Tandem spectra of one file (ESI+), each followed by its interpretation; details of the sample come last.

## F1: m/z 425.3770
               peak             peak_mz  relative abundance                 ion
                  1            425.3783                0.75         precursor
                  2            203.1786                0.29           C15H23+
                  3            191.1782                0.28           C14H23+
                  4            163.1492                0.37
                  5            161.1306                0.30
                  6            149.1314                0.32           C11H17+
                  7            147.1176                0.37           C11H15+
                  8            137.1306                0.37
                  9            135.1160                0.36           C10H15+
                 10            127.1110                0.36           C8H15O+
                 11            121.1008                0.40            C9H13+
                 12            109.1013                1.00            C8H13+
                 13            107.0852                0.34            C8H11+
                 14            105.0691                0.32             C8H9+
                 15             95.0856                0.63            C7H11+
                 16             93.0695                0.36             C7H9+
                 17             81.0691                0.38             C6H9+
                 18             69.0698                0.28             C5H9+
-> Composition C30H49O+; not identified further. Likely class: Prenol lipids. Estimated probability 1.00. RT 16.6 min.
Ranked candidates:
- Uvaol, CC1CCC2(CO)CCC3(C)C(=CCC4C5(C)CCC(O)C(C)(C)C5CCC43C)C2C1C as [M+H-H2O]+: 0.26
- Betulin, C=C(C)C1CCC2(CO)CCC3(C)C(CCC4C5(C)CCC(O)C(C)(C)C5CCC43C)C12 as [M+H-H2O]+: 0.05
- Protopanaxadiol, CC(C)=CCCC(C)(O)C1CCC2(C)C1C(O)CC1C3(C)CCC(O)C(C)(C)C3CCC12C as [M+H-2H2O]+: 0.04
- none of these: 0.65

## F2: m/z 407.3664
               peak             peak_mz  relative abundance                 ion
                  1            407.3672                1.00         precursor
                  2            283.2438                0.33
                  3            243.2079                0.25
                  4            203.1800                0.29           C15H23+
                  5            191.1808                0.22
                  6            189.1633                0.32           C14H21+
                  7            177.1643                0.19           C13H21+
                  8            163.1478                0.23           C12H19+
                  9            161.1323                0.20           C12H17+
                 10            137.1323                0.40           C10H17+
                 11            135.1174                0.35           C10H15+
                 12            121.1010                0.32            C9H13+
                 13            119.0858                0.32            C9H11+
                 14            109.1004                0.27            C8H13+
                 15            107.0852                0.47            C8H11+
                 16            105.0698                0.21             C8H9+
                 17             95.0860                0.22            C7H11+
                 18             93.0698                0.28             C7H9+
-> Composition C30H47+; not identified further. Estimated probability 0.97. RT 16.7 min.

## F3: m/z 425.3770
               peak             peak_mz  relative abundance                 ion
                  1            407.3656                0.20 C30H47+ loss of H2O
                  2            191.1823                0.21
                  3            189.1641                0.23           C14H21+
                  4            177.1628                0.35           C13H21+
                  5            149.1331                0.39           C11H17+
                  6            133.1013                0.26           C10H13+
                  7            127.1118                0.19           C8H15O+
                  8            123.1174                0.29            C9H15+
                  9            121.1019                0.43            C9H13+
                 10            119.0851                0.28            C9H11+
                 11            109.1006                1.00            C8H13+
                 12            107.0858                0.34            C8H11+
                 13             95.0857                0.54            C7H11+
                 14             93.0700                0.27             C7H9+
                 15             83.0854                0.17            C6H11+
                 16             81.0700                0.38             C6H9+
                 17             69.0687                0.28
                 18             59.0649                0.17
-> Composition C30H49O+; not identified further. Estimated probability 0.99. RT 16.6 min.
Ranked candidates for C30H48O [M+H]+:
- CC(C)=CC=CC(C)C1CCC2(C)C3=C(CCC12C)C1(C)CCC(O)C(C)(C)C1CC3: 0.13
- none of these: 0.87

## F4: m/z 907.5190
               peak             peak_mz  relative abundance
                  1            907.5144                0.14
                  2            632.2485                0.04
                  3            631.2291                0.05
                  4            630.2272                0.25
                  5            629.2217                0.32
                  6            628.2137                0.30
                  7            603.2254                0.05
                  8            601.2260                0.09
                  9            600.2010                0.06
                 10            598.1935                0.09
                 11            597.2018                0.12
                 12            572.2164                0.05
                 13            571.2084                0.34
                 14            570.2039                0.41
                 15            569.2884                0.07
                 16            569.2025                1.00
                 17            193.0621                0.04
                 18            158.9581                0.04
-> Unknown. RT 16.6 min.

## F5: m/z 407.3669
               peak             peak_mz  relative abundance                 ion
                  1            407.3672                1.00         precursor
                  2            229.1955                0.21           C17H25+
                  3            189.1643                0.32           C14H21+
                  4            177.1622                0.34
                  5            163.1466                0.24
                  6            161.1322                0.26           C12H17+
                  7            159.1152                0.33
                  8            147.1167                0.28           C11H15+
                  9            133.1012                0.28           C10H13+
                 10            123.1166                0.24            C9H15+
                 11            121.1005                0.55            C9H13+
                 12            119.0848                0.20            C9H11+
                 13            109.1008                0.54            C8H13+
                 14            107.0852                0.33            C8H11+
                 15             95.0847                0.38            C7H11+
                 16             91.0543                0.21             C7H7+
                 17             81.0693                0.27             C6H9+
                 18             69.0700                0.35             C5H9+
-> Composition C30H47+; not identified further. Estimated probability 0.97. RT 16.7 min.

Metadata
Organism or sample type: Nepenthes x ventrata
Acquired on: Bruker Daltonics maXis series
Material: leaf blade
Extract: non-polar (MTBE)
Method: diluted 1:10 injection, positive mode
Treatment: fed Drosophila melanogaster
Time: 72 h
Project: MetaboLights MTBLS1783 - GNPS Metabolomics Analysis Reveals Tissue-Specific Metabolite Compositions in Leaf Blade and Traps of Carnivorous Nepenthes Plants.
